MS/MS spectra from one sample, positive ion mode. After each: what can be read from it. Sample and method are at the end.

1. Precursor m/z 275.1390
95.0859/20 [C7H11+ loss of C8H8N2O3],105.0698/24 [C8H9+ loss of C7H10N2O3],133.1013/20 [C10H13+ loss of C5H6N2O3],138.0549/265 [C7H8NO2+ loss of C8H11NO],138.0912/255 [C8H12NO+ loss of C7H7NO2],150.0910/188 [C9H12NO+ loss of C6H7NO2],215.1449/22,229.1227/22,230.1179/21 [C14H16NO2+ loss of CH3NO],240.1299/21,257.0897/49,257.1266/32,258.1124/309 [C15H16NO3+ loss of NH3],275.1393/1000 [C15H19N2O3+ precursor]
Call: Likely formula C15H18N2O3 ([M+H]+, ion C15H19N2O3+). Elutes at 5.1 min.

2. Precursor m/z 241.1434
107.0854/102 [C8H11+ loss of C5H10O4],119.0854/119 [C9H11+ loss of C4H10O4],121.1011/1000 [C9H13+ loss of C4H8O4],123.0803/115 [C8H11O+ loss of C5H10O3],135.1165/88 [C10H15+ loss of C3H6O4],159.1168/178 [C12H15+ loss of CH6O4],161.1325/102 [C12H17+ loss of CH4O4],163.1115/112 [C11H15O+ loss of C2H6O3],167.0703/129 [C9H11O3+ loss of C4H10O],177.1273/257 [C12H17O+ loss of CH2O2 + H2O],195.1383/117 [C12H19O2+ loss of CH2O2],205.1221/208 [C13H17O2+ loss of 2 H2O],223.1326/579 [C13H19O3+ loss of H2O],241.1434/239 [C13H21O4+ precursor]
Call: Likely formula C13H20O4 ([M+H]+, ion C13H21O4+). Elutes at 5.1 min.

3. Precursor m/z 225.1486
99.0440/1000 [C5H7O2+ loss of C8H14O],107.0855/446 [C8H11+ loss of C5H10O3],109.0647/309 [C7H9O+ loss of C6H12O2],121.1012/268 [C9H13+ loss of C4H8O3],123.0803/409 [C8H11O+ loss of C5H10O2],137.0962/208 [C9H13O+ loss of C4H8O2],149.0961/548 [C10H13O+ loss of C3H8O2],165.1273/232 [C11H17O+ loss of C2H4O2],167.1067/471 [C10H15O2+ loss of C3H6O],179.1066/193 [C11H15O2+ loss of C2H6O],183.1378/359 [C11H19O2+ loss of C2H2O],189.1275/294 [C13H17O+ loss of 2 H2O],207.1378/597 [C13H19O2+ loss of H2O],225.1477/502 [C13H21O3+ precursor]
Call: Likely formula C13H20O3 ([M+H]+, ion C13H21O3+). Elutes at 5.1 min.

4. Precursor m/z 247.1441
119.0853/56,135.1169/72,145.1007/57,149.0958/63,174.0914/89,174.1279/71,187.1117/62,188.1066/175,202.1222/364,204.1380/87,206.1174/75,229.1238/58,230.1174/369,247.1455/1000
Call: No confident match or formula. Elutes at 5.1 min.

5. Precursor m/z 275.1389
91.0542/20,93.0698/73 [C7H9+ loss of C8H10N2O3],108.0807/154 [C7H10N+ loss of C8H9NO3],136.0755/635 [C8H10NO+ loss of C7H9NO2],152.0705/295 [C8H10NO2+ loss of C7H9NO],175.0752/23,215.1844/51,230.1176/29 [C14H16NO2+ loss of CH3NO],234.1134/22,247.1444/90 [C14H19N2O2+ loss of CO],257.1280/78 [C15H17N2O2+ loss of H2O],257.1532/22,258.1118/84 [C15H16NO3+ loss of NH3],275.1393/1000 [C15H19N2O3+ precursor]
Call: Likely formula C15H18N2O3 ([M+H]+, ion C15H19N2O3+). Elutes at 5.2 min.

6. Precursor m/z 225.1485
85.0284/728 [C4H5O2+ loss of C9H16O],99.0439/633 [C5H7O2+ loss of C8H14O],107.0854/291 [C8H11+ loss of C5H10O3],109.0647/287 [C7H9O+ loss of C6H12O2],121.1011/237 [C9H13+ loss of C4H8O3],123.0803/450 [C8H11O+ loss of C5H10O2],123.1167/577 [C9H15+ loss of C4H6O3],124.0757/151,149.0961/223 [C10H13O+ loss of C3H8O2],167.1065/351 [C10H15O2+ loss of C3H6O],183.1378/295 [C11H19O2+ loss of C2H2O],189.1272/188 [C13H17O+ loss of 2 H2O],207.1377/1000 [C13H19O2+ loss of H2O],225.1482/428 [C13H21O3+ precursor]
Call: Composition C13H21O3+; not identified further. Elutes at 5.2 min.

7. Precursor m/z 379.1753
109.0647/209 [C7H9O+],119.0855/211 [C9H11+],135.0802/193 [C9H11O+],157.1012/224 [C12H13+],161.0963/201 [C11H13O+],255.1383/267 [C17H19O2+ loss of C3H8O5],269.1533/253 [C18H21O2+ loss of C2H6O5],297.1485/418 [C19H21O3+ loss of CH6O4],315.1588/448 [C19H23O4+ loss of CH2O2 + H2O],333.1714/248,343.1542/611 [C20H23O5+ loss of 2 H2O],361.1268/212,361.1649/750 [C20H25O6+ loss of H2O],379.1738/1000 [C20H27O7+ precursor]
Call: Likely formula C20H26O7 ([M+H]+, ion C20H27O7+). Elutes at 5.3 min.

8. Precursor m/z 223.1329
83.0855/328 [C6H11+ loss of C7H8O3],107.0854/1000 [C8H11+ loss of C5H8O3],119.0854/428 [C9H11+ loss of C4H8O3],121.1011/338 [C9H13+ loss of C4H6O3],123.0803/329 [C8H11O+ loss of C5H8O2],125.0960/641 [C8H13O+ loss of C5H6O2],149.0234/352,159.1166/504 [C12H15+ loss of CH2O2 + H2O],163.1116/678 [C11H15O+ loss of C2H4O2],168.0367/428,177.1270/340 [C12H17O+ loss of CH2O2],181.1221/389 [C11H17O2+ loss of C2H2O],205.1214/710 [C13H17O2+ loss of H2O],223.1322/700 [C13H19O3+ precursor]
Call: Composition C13H19O3+; not identified further. Elutes at 5.3 min.

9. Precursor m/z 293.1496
93.0698/60 [C7H9+],108.0806/90 [C7H10N+ loss of C8H11NO4],124.0755/38,136.0756/439 [C8H10NO+ loss of C7H11NO3],152.0704/226 [C8H10NO2+ loss of C7H11NO2],187.1123/32,187.1326/252,205.0607/38,229.1215/50,232.1330/49 [C14H18NO2+ loss of CH3NO2],247.1424/47,257.1234/33,258.1125/78 [C15H16NO3+ loss of H2O + NH3],275.1389/1000 [C15H19N2O3+ loss of H2O]
Call: Likely formula C15H20N2O4 ([M+H]+, ion C15H21N2O4+). Elutes at 5.4 min.
Candidates for C15H20N2O4 [M+H]+, with the chance of each: Epiderstatin, CC1CC(C)C(O)=NC1=CC(=O)CC1CC(=O)N=C(O)C1, p=37% | Lepistamide B, CC(C)CC1(O)N=C(O)C(O)(Cc2ccccc2)N=C1O, p=4% | other, p=59%

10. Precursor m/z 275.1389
93.0697/52 [C7H9+ loss of C8H10N2O3],110.0599/1000 [C6H8NO+ loss of C9H11NO2],136.0756/116 [C8H10NO+ loss of C7H9NO2],152.0705/67 [C8H10NO2+ loss of C7H9NO],166.0860/134 [C9H12NO2+ loss of C6H7NO],174.0552/50 [C10H8NO2+ loss of C5H11NO],180.1020/94 [C10H14NO2+ loss of C5H5NO],187.1120/43 [C13H15O+ loss of C2H4N2O2],191.0819/43 [C10H11N2O2+ loss of C5H8O],195.1380/47,230.1167/50 [C14H16NO2+ loss of CH3NO],257.1272/65 [C15H17N2O2+ loss of H2O],258.1120/77 [C15H16NO3+ loss of NH3],275.1392/786 [C15H19N2O3+ precursor]
Call: Composition C15H19N2O3+; not identified further. Elutes at 5.4 min.

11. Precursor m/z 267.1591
119.0854/95 [C9H11+ loss of C6H12O4],145.1009/84 [C11H13+ loss of C4H10O4],149.0959/82 [C10H13O+ loss of C5H10O3],151.0752/117 [C9H11O2+ loss of C6H12O2],183.1014/332,189.1276/91 [C13H17O+ loss of C2H6O3],193.0858/99 [C11H13O3+ loss of C4H10O],203.1430/99 [C14H19O+ loss of CH2O2 + H2O],209.1171/79 [C12H17O3+ loss of C3H6O],221.9912/148,231.1376/211 [C15H19O2+ loss of 2 H2O],249.1108/86,249.1482/331 [C15H21O3+ loss of H2O],267.1568/1000 [C15H23O4+ precursor]
Call: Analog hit: parthenolide | C=C1C(=O)OC2C1CCC(C)=CCCC1(C)OC21 | [M+H]+ | delta +18.0106 | +H2O. Ion formula C15H23O4+. The formula is firmer than the structure. Elutes at 5.4 min.

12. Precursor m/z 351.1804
119.0853/339 [C9H11+],133.1010/340 [C10H13+],159.1168/314 [C12H15+ loss of C7H12O6],243.1375/315 [C16H19O2+ loss of C3H8O4],269.1534/450 [C18H21O2+ loss of CH6O4],273.1486/316 [C17H21O3+ loss of C2H6O3],287.1277/476 [C17H19O4+ loss of C2H8O2],287.1638/652 [C18H23O3+ loss of CH2O2 + H2O],297.1482/335 [C19H21O3+ loss of 3 H2O],305.1381/335 [C17H21O5+ loss of C2H6O],315.1592/868 [C19H23O4+ loss of 2 H2O],333.1324/607,333.1703/1000 [C19H25O5+ loss of H2O],351.1801/854 [C19H27O6+ precursor]
Call: Likely formula C19H26O6 ([M+H]+, ion C19H27O6+). Elutes at 5.4 min.

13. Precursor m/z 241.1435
95.0854/300 [C7H11+ loss of C6H10O4],107.0855/266 [C8H11+ loss of C5H10O4],121.1010/377 [C9H13+ loss of C4H8O4],123.0802/405 [C8H11O+ loss of C5H10O3],137.0961/231 [C9H13O+ loss of C4H8O3],159.1167/268 [C12H15+ loss of CH6O4],163.1116/441 [C11H15O+ loss of C2H6O3],165.0909/405 [C10H13O2+ loss of C3H8O2],177.1271/346 [C12H17O+ loss of CH2O2 + H2O],181.1219/348 [C11H17O2+ loss of C2H4O2],183.1013/343 [C10H15O3+ loss of C3H6O],205.1221/561 [C13H17O2+ loss of 2 H2O],223.1325/1000 [C13H19O3+ loss of H2O],241.1415/355 [C13H21O4+ precursor]
Call: Likely formula C13H20O4 ([M+H]+, ion C13H21O4+). Elutes at 5.4 min.

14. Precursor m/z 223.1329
83.0855/400 [C6H11+ loss of C7H8O3],107.0854/1000 [C8H11+ loss of C5H8O3],119.0854/295 [C9H11+ loss of C4H8O3],121.1010/317 [C9H13+ loss of C4H6O3],123.0802/275 [C8H11O+ loss of C5H8O2],125.0960/513 [C8H13O+ loss of C5H6O2],149.0232/263,159.1166/420 [C12H15+ loss of CH2O2 + H2O],163.1116/631 [C11H15O+ loss of C2H4O2],165.0907/341 [C10H13O2+ loss of C3H6O],177.1272/377 [C12H17O+ loss of CH2O2],181.1221/383 [C11H17O2+ loss of C2H2O],205.1220/735 [C13H17O2+ loss of H2O],223.1318/736 [C13H19O3+ precursor]
Call: Composition C13H19O3+; not identified further. Elutes at 5.4 min.

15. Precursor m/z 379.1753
145.1013/189 [C11H13+],157.1013/207 [C12H13+],171.1172/207 [C13H15+],255.1373/231 [C17H19O2+ loss of C3H8O5],269.1536/254 [C18H21O2+ loss of C2H6O5],287.1637/201 [C18H23O3+ loss of C2H4O4],297.1484/417 [C19H21O3+ loss of CH6O4],315.1589/572 [C19H23O4+ loss of CH2O2 + H2O],325.1429/240 [C20H21O4+ loss of 3 H2O],343.1538/645 [C20H23O5+ loss of 2 H2O],343.1912/212,361.1274/214,361.1643/758 [C20H25O6+ loss of H2O],379.1742/1000 [C20H27O7+ precursor]
Call: Likely formula C20H26O7 ([M+H]+, ion C20H27O7+). Elutes at 5.4 min.

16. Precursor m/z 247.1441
144.0807/43 [C10H10N+ loss of C4H9NO2],159.1166/42 [C12H15+ loss of C2H4N2O2],161.0836/74,174.0914/32,176.1069/1000 [C11H14NO+ loss of C3H5NO],187.1119/33,202.1224/300 [C13H16NO+ loss of CH3NO],230.1174/191 [C14H16NO2+ loss of NH3],247.1452/211 [C14H19N2O2+ precursor]
Call: Composition C14H19N2O2+; not identified further. Elutes at 5.5 min.

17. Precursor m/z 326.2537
117.0909/1000 [C6H13O2+],175.1328/282 [C9H19O3+ loss of C6H17NO3],193.1430/71 [C9H21O4+ loss of C6H15NO2],233.1752/65 [C12H25O4+ loss of C3H11NO2],245.1179/83,263.1281/69,273.1489/73,291.1229/114,291.1595/157,308.1537/81,308.1894/68,309.1331/180,309.1697/93,309.2269/498 [C15H33O6+ loss of NH3]
Call: Likely formula C15H32O6 ([M+NH4]+, ion C15H36NO6+). Likely class: Organooxygen compounds. Elutes at 5.5 min.

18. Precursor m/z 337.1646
171.1165/235 [C13H15+ loss of C5H10O6],185.1322/235 [C14H17+ loss of C4H8O6],213.1276/233 [C15H17O+ loss of C3H8O5],231.1381/252 [C15H19O2+ loss of C3H6O4],236.1404/378 [C14H20O3+•],255.1380/300 [C17H19O2+ loss of CH6O4],259.1317/282 [C16H19O3+ loss of C2H6O3],273.1473/575 [C17H21O3+ loss of CH2O2 + H2O],291.1579/272 [C17H23O4+ loss of CH2O2],301.1423/616 [C18H21O4+ loss of 2 H2O],301.1784/277,319.1527/862 [C18H23O5+ loss of H2O],319.1894/232,337.1628/1000 [C18H25O6+ precursor]
Call: Likely formula C18H24O6 ([M+H]+, ion C18H25O6+). Elutes at 5.5 min.

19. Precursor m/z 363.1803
107.0853/144 [C8H11+],119.0855/131 [C9H11+],257.1540/141 [C17H21O2+ loss of C3H6O4],281.1535/212 [C19H21O2+ loss of CH6O4],285.1500/146,299.1282/147 [C18H19O4+ loss of C2H8O2],299.1642/354 [C19H23O3+ loss of CH2O2 + H2O],317.1388/157 [C18H21O5+ loss of C2H6O],317.1754/208 [C19H25O4+ loss of CH2O2],322.1660/128,327.1591/304 [C20H23O4+ loss of 2 H2O],345.1330/214,345.1700/539 [C20H25O5+ loss of H2O],363.1808/1000 [C20H27O6+ precursor]
Call: Likely formula C20H26O6 ([M+H]+, ion C20H27O6+). Elutes at 5.5 min.

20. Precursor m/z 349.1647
105.0698/230 [C8H9+],157.1010/222 [C12H13+ loss of C7H12O6],171.1167/219 [C13H15+ loss of C6H10O6],243.1377/256 [C16H19O2+ loss of C3H6O4],257.1533/311 [C17H21O2+ loss of C2H4O4],267.1378/278 [C18H19O2+ loss of CH6O4],285.1484/575 [C18H21O3+ loss of CH2O2 + H2O],289.0921/286,303.1596/334 [C18H23O4+ loss of CH2O2],313.1434/435 [C19H21O4+ loss of 2 H2O],313.1794/295,331.1544/894 [C19H23O5+ loss of H2O],331.1911/347,349.1645/1000 [C19H25O6+ precursor]
Call: Composition C19H25O6+; not identified further. Elutes at 5.6 min.

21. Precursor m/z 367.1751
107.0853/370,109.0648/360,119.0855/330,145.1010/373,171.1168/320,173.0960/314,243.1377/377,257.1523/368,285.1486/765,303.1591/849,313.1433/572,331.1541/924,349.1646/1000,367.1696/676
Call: No annotation. Elutes at 5.6 min.

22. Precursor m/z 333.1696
95.0853/199 [C7H11+],105.0698/183 [C8H9+],109.0647/242 [C7H9O+],145.1011/194 [C11H13+ loss of C8H12O5],157.1015/202 [C12H13+ loss of C7H12O5],171.1165/182 [C13H15+ loss of C6H10O5],227.1418/183,255.1372/181 [C17H19O2+ loss of C2H6O3],269.1535/345 [C18H21O2+ loss of CH2O2 + H2O],287.1645/338 [C18H23O3+ loss of CH2O2],297.1488/335 [C19H21O3+ loss of 2 H2O],315.1241/210,315.1597/764 [C19H23O4+ loss of H2O],333.1703/1000 [C19H25O5+ precursor]
Call: Composition C19H25O5+; not identified further. Elutes at 5.6 min.

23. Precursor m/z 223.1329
83.0856/422 [C6H11+ loss of C7H8O3],107.0854/1000 [C8H11+ loss of C5H8O3],119.0854/270 [C9H11+ loss of C4H8O3],121.1011/237 [C9H13+ loss of C4H6O3],125.0960/554 [C8H13O+ loss of C5H6O2],135.0803/354 [C9H11O+ loss of C4H8O2],135.1166/198 [C10H15+ loss of C3H4O3],159.1167/323 [C12H15+ loss of CH2O2 + H2O],163.1116/475 [C11H15O+ loss of C2H4O2],165.0910/211 [C10H13O2+ loss of C3H6O],177.1268/236 [C12H17O+ loss of CH2O2],181.1221/379 [C11H17O2+ loss of C2H2O],205.1220/561 [C13H17O2+ loss of H2O],223.1324/712 [C13H19O3+ precursor]
Call: Composition C13H19O3+; not identified further. Elutes at 5.6 min.

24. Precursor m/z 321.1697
159.0804/238 [C11H11O+ loss of C7H14O4],159.1169/167 [C12H15+ loss of C6H10O5],173.0961/166 [C12H13O+ loss of C6H12O4],175.1117/239 [C12H15O+ loss of C6H10O4],215.1423/210 [C15H19O+ loss of C3H6O4],219.1016/214 [C13H15O3+ loss of C5H10O2],243.1378/176 [C16H19O2+ loss of C2H6O3],257.1534/360 [C17H21O2+ loss of CH2O2 + H2O],265.1064/194 [C14H17O5+ loss of C4H8],275.1649/224 [C17H23O3+ loss of CH2O2],285.1486/354 [C18H21O3+ loss of 2 H2O],303.1252/188,303.1591/704 [C18H23O4+ loss of H2O],321.1693/1000 [C18H25O5+ precursor]
Call: Composition C18H25O5+; not identified further. Elutes at 5.6 min.

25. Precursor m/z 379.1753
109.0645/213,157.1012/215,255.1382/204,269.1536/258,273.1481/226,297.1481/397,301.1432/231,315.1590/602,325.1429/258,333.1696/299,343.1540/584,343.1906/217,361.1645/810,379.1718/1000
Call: Unknown. Elutes at 5.7 min.

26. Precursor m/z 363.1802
93.0698/172 [C7H9+],145.1007/167 [C11H13+],239.1433/174 [C17H19O+ loss of C3H8O5],281.1538/210 [C19H21O2+ loss of CH6O4],285.1492/201 [C18H21O3+ loss of C2H6O3],299.1276/163 [C18H19O4+ loss of C2H8O2],299.1642/355 [C19H23O3+ loss of CH2O2 + H2O],317.1385/176 [C18H21O5+ loss of C2H6O],317.1750/197 [C19H25O4+ loss of CH2O2],322.1712/203,327.1593/365 [C20H23O4+ loss of 2 H2O],345.1329/227,345.1703/620 [C20H25O5+ loss of H2O],363.1804/1000 [C20H27O6+ precursor]
Call: Likely formula C20H26O6 ([M+H]+, ion C20H27O6+). Elutes at 5.7 min.

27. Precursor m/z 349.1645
119.0854/250 [C9H11+],159.1169/241 [C12H15+ loss of C7H10O6],243.1376/260 [C16H19O2+ loss of C3H6O4],257.1535/285 [C17H21O2+ loss of C2H4O4],267.1383/286 [C18H19O2+ loss of CH6O4],267.1730/236,271.1333/250 [C17H19O3+ loss of C2H6O3],285.1485/500 [C18H21O3+ loss of CH2O2 + H2O],303.1581/442 [C18H23O4+ loss of CH2O2],313.1430/442 [C19H21O4+ loss of 2 H2O],313.1796/365,331.1540/881 [C19H23O5+ loss of H2O],331.1914/326,349.1641/1000 [C19H25O6+ precursor]
Call: Composition C19H25O6+; not identified further. Elutes at 5.7 min.

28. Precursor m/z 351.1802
109.0648/278 [C7H9O+],145.1010/308 [C11H13+],159.1166/292 [C12H15+ loss of C7H12O6],173.0964/306 [C12H13O+ loss of C7H14O5],227.1427/300 [C16H19O+ loss of C3H8O5],269.1533/517 [C18H21O2+ loss of CH6O4],287.1282/377 [C17H19O4+ loss of C2H8O2],287.1641/647 [C18H23O3+ loss of CH2O2 + H2O],297.1482/301 [C19H21O3+ loss of 3 H2O],305.1382/375 [C17H21O5+ loss of C2H6O],315.1588/860 [C19H23O4+ loss of 2 H2O],333.1329/490,333.1700/913 [C19H25O5+ loss of H2O],351.1798/1000 [C19H27O6+ precursor]
Call: Likely formula C19H26O6 ([M+H]+, ion C19H27O6+). Elutes at 5.7 min.

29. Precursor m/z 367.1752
107.0855/366 [C8H11+],109.0645/305 [C7H9O+],145.1008/308 [C11H13+],159.1167/378 [C12H15+],243.1372/389 [C16H19O2+ loss of C3H8O5],257.1533/368 [C17H21O2+ loss of C2H6O5],285.1480/616 [C18H21O3+ loss of CH6O4],289.1432/347 [C17H21O4+ loss of C2H6O3],303.1589/661 [C18H23O4+ loss of CH2O2 + H2O],313.1429/415 [C19H21O4+ loss of 3 H2O],321.1697/350 [C18H25O5+ loss of CH2O2],331.1534/714 [C19H23O5+ loss of 2 H2O],331.1904/384,349.1641/1000 [C19H25O6+ loss of H2O]
Call: Composition C19H27O7+; not identified further. Elutes at 5.7 min.

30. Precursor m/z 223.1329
83.0855/371 [C6H11+ loss of C7H8O3],97.0284/256 [C5H5O2+ loss of C8H14O],107.0854/1000 [C8H11+ loss of C5H8O3],119.0852/271 [C9H11+ loss of C4H8O3],121.1010/225 [C9H13+ loss of C4H6O3],125.0959/537 [C8H13O+ loss of C5H6O2],135.1167/268 [C10H15+ loss of C3H4O3],159.1167/331 [C12H15+ loss of CH2O2 + H2O],163.1116/521 [C11H15O+ loss of C2H4O2],165.0907/253 [C10H13O2+ loss of C3H6O],177.1273/273 [C12H17O+ loss of CH2O2],181.1220/335 [C11H17O2+ loss of C2H2O],205.1220/595 [C13H17O2+ loss of H2O],223.1320/771 [C13H19O3+ precursor]
Call: Composition C13H19O3+; not identified further. Elutes at 5.7 min.

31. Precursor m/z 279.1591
107.0854/166 [C8H11+ loss of C8H12O4],133.1011/174 [C10H13+ loss of C6H10O4],149.0233/1000 [C8H5O3+ loss of C8H18O],159.1168/193 [C12H15+ loss of C4H8O4],173.1324/191 [C13H17+ loss of C3H6O4],177.0907/365 [C11H13O2+ loss of C5H10O2],201.1270/197 [C14H17O+ loss of C2H6O3],215.1424/203 [C15H19O+ loss of CH2O2 + H2O],219.1380/181 [C14H19O2+ loss of C2H4O2],233.1532/252 [C15H21O2+ loss of CH2O2],243.1379/278 [C16H19O2+ loss of 2 H2O],261.1125/215,261.1485/564 [C16H21O3+ loss of H2O],279.1584/797 [C16H23O4+ precursor]
Call: Likely formula C16H22O4 ([M+H]+, ion C16H23O4+). Elutes at 5.7 min.

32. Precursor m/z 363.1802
119.0853/199 [C9H11+],145.1011/166 [C11H13+],171.1169/227 [C13H15+ loss of C7H12O6],271.1687/198 [C18H23O2+ loss of C2H4O4],281.1531/262 [C19H21O2+ loss of CH6O4],285.1483/157 [C18H21O3+ loss of C2H6O3],299.1280/170 [C18H19O4+ loss of C2H8O2],299.1638/326 [C19H23O3+ loss of CH2O2 + H2O],317.1382/172 [C18H21O5+ loss of C2H6O],317.1747/237 [C19H25O4+ loss of CH2O2],327.1588/483 [C20H23O4+ loss of 2 H2O],345.1329/188,345.1697/782 [C20H25O5+ loss of H2O],363.1780/1000 [C20H27O6+ precursor]
Call: Likely formula C20H26O6 ([M+H]+, ion C20H27O6+). Elutes at 5.8 min.

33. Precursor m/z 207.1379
99.0439/122 [C5H7O2+ loss of C8H12],105.0698/63 [C8H9+ loss of C5H10O2],109.1011/153 [C8H13+ loss of C5H6O2],119.0853/75 [C9H11+ loss of C4H8O2],123.0803/67 [C8H11O+ loss of C5H8O],147.1167/112 [C11H15+ loss of C2H4O2],149.0960/638 [C10H13O+ loss of C3H6O],151.0752/64 [C9H11O2+ loss of C4H8],161.1323/90 [C12H17+ loss of CH2O2],171.1167/83 [C13H15+ loss of 2 H2O],189.0544/95,189.0908/72,189.1271/354 [C13H17O+ loss of H2O],207.1378/1000 [C13H19O2+ precursor]
Call: Composition C13H19O2+; not identified further. Elutes at 5.8 min.

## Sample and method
Source given for the study: environmental samples
Instrument: Q Exactive
Preparation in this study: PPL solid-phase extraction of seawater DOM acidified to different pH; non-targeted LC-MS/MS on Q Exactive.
Material: seawater dissolved organic matter
Setting: coastal pier, seawater
Treatment: sample pH 6 before extraction
Extract: PPL solid-phase extraction at pH 6
Title: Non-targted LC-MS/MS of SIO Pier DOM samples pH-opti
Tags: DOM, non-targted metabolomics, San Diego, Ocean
